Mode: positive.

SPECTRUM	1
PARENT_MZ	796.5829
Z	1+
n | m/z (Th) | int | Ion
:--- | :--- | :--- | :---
1 | 184.0734 | 9999 | C5H15NO4P+
2 | 86.0964 | 232 | 
3 | 753.4779 | 223 | 
4 | 796.5734 | 205 | 
Call: C45H83NO8P+; most likely C45H82NO8P as [M+H]+. No structure assigned. Class: Glycerophospholipids. Estimated probability 0.95.

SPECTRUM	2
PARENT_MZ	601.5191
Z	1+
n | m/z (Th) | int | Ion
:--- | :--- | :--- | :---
1 | 601.5181 | 9999 | C39H69O4+ precursor
2 | 95.0856 | 2783 | C7H11+
3 | 81.0698 | 2505 | C6H9+
4 | 89.0598 | 1372 | 
5 | 109.1009 | 1369 | C8H13+
6 | 83.0856 | 943 | C6H11+
7 | 67.0543 | 854 | C5H7+
8 | 177.1114 | 760 | 
9 | 69.0702 | 759 | C5H9+
10 | 121.1013 | 637 | C9H13+
11 | 265.2515 | 637 | 
12 | 97.1012 | 539 | C7H13+
13 | 133.0856 | 482 | 
14 | 341.3050 | 466 | C21H41O3+
15 | 105.8551 | 461 | 
16 | 304.7734 | 429 | 
17 | 149.1328 | 412 | C11H17+
18 | 225.9423 | 410 | 
19 | 55.0547 | 403 | C4H7+
20 | 135.1167 | 394 | C10H15+
21 | 215.0210 | 380 | 
Call: Best ion formula, uncertain: C39H69O4+.

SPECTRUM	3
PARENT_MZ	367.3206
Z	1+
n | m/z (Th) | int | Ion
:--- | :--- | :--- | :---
1 | 367.3213 | 9999 | C23H43O3+ precursor
2 | 83.0853 | 1446 | C6H11+
3 | 135.1169 | 1070 | C10H15+
4 | 95.0855 | 1026 | C7H11+
5 | 57.0703 | 752 | C4H9+
6 | 191.2055 | 711 | 
7 | 81.0700 | 691 | C6H9+
8 | 109.1010 | 647 | C8H13+
9 | 130.0523 | 616 | 
10 | 201.0607 | 606 | 
11 | 274.0786 | 600 | 
12 | 55.9295 | 548 | 
Call: Ion formula C23H43O3+; adduct and structure open. Estimated probability 0.91.
Chance of each structure: Tetrahydropersin, CCCCCCCCCCCCCCCCCC(=O)CC(O)COC(C)=O as [M+H-H2O]+, p=0.09 | CCOC(=O)CC(O)C(CC)CCC(C)C1CCC2C(C)CCCC21C as [M+H]+, p=0.06 | Elevafuranone, CCCCCCCCCCCCCCCCC1(C)OC(CCO)=CC1=O as [M+H]+, p=0.04 | other, p=0.81

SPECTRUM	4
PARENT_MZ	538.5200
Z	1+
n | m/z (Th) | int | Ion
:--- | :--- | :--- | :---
1 | 520.5093 | 9999 | C34H66NO2+
2 | 282.2791 | 3706 | C18H36NO+
3 | 538.5182 | 2231 | C34H68NO3+ precursor
4 | 300.2905 | 1937 | C18H38NO2+
5 | 256.2624 | 1693 | 
6 | 264.2691 | 823 | C18H34N+
7 | 60.0447 | 757 | C2H6NO+
8 | 284.2946 | 495 | C18H38NO+
9 | 311.6876 | 433 | 
10 | 242.7602 | 401 | 
11 | 278.8029 | 334 | 
12 | 67.9389 | 322 | 
13 | 65.9112 | 320 | 
Call: C34H68NO3+; most likely C34H67NO3 as [M+H]+. No structure assigned. Class: Sphingolipids. Estimated probability 1.00.

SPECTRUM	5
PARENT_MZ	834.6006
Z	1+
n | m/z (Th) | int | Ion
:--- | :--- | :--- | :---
1 | 184.0735 | 9999 | C5H15NO4P+
2 | 834.6003 | 223 | C48H85NO8P+ precursor
3 | 86.0964 | 221 | 
Call: C48H85NO8P+; most likely C48H84NO8P as [M+H]+. No structure assigned. Class: Glycerophospholipids. Estimated probability 1.00.

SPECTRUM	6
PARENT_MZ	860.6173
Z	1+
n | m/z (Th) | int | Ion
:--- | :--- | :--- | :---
1 | 184.0734 | 9999 | C5H15NO4P+
2 | 860.6081 | 206 | C50H87NO8P+ precursor
Call: phosphatidylcholine; PC 42:7; C50H86NO8P; [M+H]+. Sum composition; the individual chains are not resolved.

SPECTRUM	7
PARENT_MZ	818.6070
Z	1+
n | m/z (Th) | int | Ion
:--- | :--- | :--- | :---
1 | 184.0733 | 9999 | C5H15NO4P+
2 | 760.5745 | 823 | 
3 | 677.5465 | 225 | 
Call: Lipid: PC O-40:7 (C48H84NO7P, [M+H]+).

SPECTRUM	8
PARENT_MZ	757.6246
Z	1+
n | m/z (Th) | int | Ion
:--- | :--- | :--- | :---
1 | 184.0734 | 9999 | C5H15NO4P+
2 | 86.0966 | 227 | 
Call: [M+H]+ of SM 38:2;O2, C43H85N2O6P. Estimated probability 1.00.

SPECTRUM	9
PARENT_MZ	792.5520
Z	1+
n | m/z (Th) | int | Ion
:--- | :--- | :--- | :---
1 | 651.5352 | 9999 | C43H71O4+
2 | 607.5571 | 2048 | 
3 | 95.0856 | 773 | C7H11+
4 | 341.3040 | 566 | C21H41O3+
5 | 81.0701 | 513 | C6H9+
6 | 109.1012 | 452 | C8H13+
7 | 71.0857 | 434 | C5H11+
8 | 606.5549 | 434 | 
9 | 97.1012 | 377 | 
10 | 93.0700 | 370 | 
11 | 85.1012 | 370 | 
12 | 67.0544 | 350 | 
13 | 57.0703 | 332 | 
14 | 79.0544 | 329 | 
15 | 91.0544 | 325 | 
16 | 123.1167 | 310 | 
17 | 119.0857 | 284 | 
18 | 267.2680 | 282 | 
19 | 83.0857 | 271 | 
20 | 605.5533 | 269 | 
21 | 131.0857 | 266 | 
22 | 105.0700 | 241 | 
Call: phosphatidylethanolamine; PE 40:6; C45H78NO8P; [M+H]+.

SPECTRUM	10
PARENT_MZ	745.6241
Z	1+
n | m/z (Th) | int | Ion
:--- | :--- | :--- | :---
1 | 184.0735 | 9999 | C5H15NO4P+
2 | 604.5386 | 3571 | 
3 | 185.0771 | 499 | 
4 | 603.5319 | 313 | 
5 | 265.2505 | 220 | 
Call: Level 3: SM 37:1;O2 | C42H85N2O6P | [M+H]+.

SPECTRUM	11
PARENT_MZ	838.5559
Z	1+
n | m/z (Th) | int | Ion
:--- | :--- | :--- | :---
1 | 184.0734 | 9999 | 
2 | 207.9983 | 3715 | C3H8NNaO6P+
3 | 185.0776 | 1880 | 
4 | 120.9659 | 334 | 
5 | 631.5637 | 315 | 
6 | 186.0784 | 240 | 
7 | 617.4114 | 233 | 
8 | 548.4979 | 231 | 
9 | 653.5377 | 221 | 
Call: Ion formula C44H82NNaO10P+; adduct and structure open. Class: Glycerophospholipids. Another ion of the same compound would help confirm this. Estimated probability 0.91.

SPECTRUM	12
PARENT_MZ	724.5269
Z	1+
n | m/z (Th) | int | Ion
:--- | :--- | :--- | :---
1 | 164.0081 | 9999 | C2H8NNaO4P+
2 | 681.4860 | 5239 | C37H71NaO7P+
3 | 724.5267 | 3811 | C39H76NNaO7P+ precursor
4 | 120.9663 | 2583 | 
5 | 583.5044 | 1160 | C37H68NaO3+
6 | 561.5240 | 878 | 
7 | 88.1119 | 771 | C5H14N+
8 | 482.1048 | 559 | 
9 | 305.2833 | 553 | C21H37O+
10 | 316.7179 | 520 | 
11 | 67.0515 | 483 | 
12 | 81.0695 | 443 | C6H9+
13 | 71.0129 | 420 | C3H3O2+
14 | 99.9587 | 412 | 
15 | 99.9502 | 395 | 
Call: [M+Na]+ of PE O-34:2, C39H76NO7P. Another ion of the same compound would help confirm this. Estimated probability 0.92.

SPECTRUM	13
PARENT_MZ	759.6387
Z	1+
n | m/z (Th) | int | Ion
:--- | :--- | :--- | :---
1 | 184.0735 | 9999 | C5H15NO4P+
2 | 618.5544 | 215 | 
3 | 86.0965 | 202 | 
Call: Level 3: SM 38:1;O2 | C43H87N2O6P | [M+H]+. Sum composition; the individual chains are not resolved.

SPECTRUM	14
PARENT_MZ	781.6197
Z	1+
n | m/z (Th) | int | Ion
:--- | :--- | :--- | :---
1 | 598.5560 | 9999 | 
2 | 722.5440 | 9394 | C40H78NNaO6P+
3 | 781.6206 | 4113 | C43H87N2NaO6P+ precursor
4 | 86.0967 | 1449 | C5H12N+
5 | 385.8562 | 1415 | 
6 | 261.7619 | 1251 | 
7 | 527.9347 | 1217 | 
8 | 512.8554 | 978 | 
9 | 61.9668 | 951 | 
10 | 96.1323 | 926 | 
11 | 56.0785 | 823 | 
Call: C43H87N2NaO6P+; most likely C43H87N2O6P as [M+Na]+. No structure assigned. Class: Sphingolipids. Estimated probability 0.95.

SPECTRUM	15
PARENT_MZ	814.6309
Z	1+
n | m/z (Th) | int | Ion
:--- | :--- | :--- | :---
1 | 184.0734 | 9999 | C5H15NO4P+
2 | 814.6338 | 273 | C46H89NO8P+ precursor
3 | 86.0964 | 223 | 
Call: C46H89NO8P+; most likely C46H88NO8P as [M+H]+. No structure assigned. Class: Glycerophospholipids. Estimated probability 1.00.

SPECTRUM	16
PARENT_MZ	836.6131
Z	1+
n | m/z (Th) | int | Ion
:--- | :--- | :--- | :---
1 | 146.9820 | 9999 | C2H5NaO4P+
2 | 653.5484 | 9940 | 
3 | 777.5420 | 5786 | C43H79NaO8P+
4 | 836.6150 | 5449 | C46H88NNaO8P+ precursor
5 | 86.0965 | 3823 | C5H12N+
6 | 631.5676 | 3037 | C41H75O4+
7 | 769.0481 | 511 | 
8 | 795.3040 | 470 | 
9 | 301.2186 | 461 | 
10 | 394.1684 | 442 | 
11 | 225.1875 | 434 | 
12 | 510.2957 | 434 | C25H46NNaO6P+
13 | 87.0680 | 392 | 
14 | 134.1259 | 374 | 
Call: [M+Na]+ of PC 38:2, C46H88NO8P. Another ion of the same compound would help confirm this. Estimated probability 0.91.

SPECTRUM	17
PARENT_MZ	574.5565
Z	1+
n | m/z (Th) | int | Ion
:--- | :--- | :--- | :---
1 | 262.2528 | 9999 | C18H32N+
2 | 280.2632 | 1579 | C18H34NO+
3 | 264.2686 | 1510 | C18H34N+
4 | 250.2536 | 907 | C17H32N+
5 | 574.5536 | 784 | C38H72NO2+ precursor
6 | 514.3658 | 254 | 
7 | 305.7401 | 236 | 
8 | 460.3636 | 230 | 
9 | 239.1423 | 226 | 
10 | 571.5084 | 223 | 
11 | 320.0924 | 208 | 
12 | 224.9506 | 206 | 
Call: C38H72NO2+; most likely C38H73NO3 as [M+H-H2O]+. No structure assigned. Class: Fatty Acyls. Estimated probability 0.97.

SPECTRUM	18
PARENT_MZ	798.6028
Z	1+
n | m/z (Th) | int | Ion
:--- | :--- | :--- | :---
1 | 184.0735 | 9999 | C5H15NO4P+
2 | 657.5811 | 983 | C43H77O4+
3 | 86.0965 | 215 | 
Call: Ion formula C45H85NO8P+; adduct and structure open. Class: Glycerophospholipids. Estimated probability 1.00.

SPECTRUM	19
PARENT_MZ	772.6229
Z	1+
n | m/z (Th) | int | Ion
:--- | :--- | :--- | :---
1 | 184.0735 | 9999 | C5H15NO4P+
2 | 631.5667 | 2707 | C41H75O4+
3 | 772.6215 | 296 | C44H87NO7P+ precursor
4 | 86.0964 | 228 | 
Call: Level 3: PC O-36:2 | C44H86NO7P | [M+H]+. Only the total of carbons and double bonds is known.

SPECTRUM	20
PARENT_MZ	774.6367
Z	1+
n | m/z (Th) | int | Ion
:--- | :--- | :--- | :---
1 | 184.0735 | 9999 | C5H15NO4P+
2 | 774.6401 | 302 | C44H89NO7P+ precursor
Call: C44H89NO7P+; most likely C44H88NO7P as [M+H]+. No structure assigned. Class: Glycerophospholipids. Estimated probability 0.95.

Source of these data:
Source: Homo sapiens
MS platform: Thermo Q Exactive Orbitrap
Preparation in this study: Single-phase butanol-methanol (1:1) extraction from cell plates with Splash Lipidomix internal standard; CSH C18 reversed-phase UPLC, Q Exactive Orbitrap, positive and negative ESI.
Extract: butanol-methanol (1:1)
Material: LNCaP AI cells
Method: positive polarity, reversed-phase C18
Strain: LNCaP AI
Sample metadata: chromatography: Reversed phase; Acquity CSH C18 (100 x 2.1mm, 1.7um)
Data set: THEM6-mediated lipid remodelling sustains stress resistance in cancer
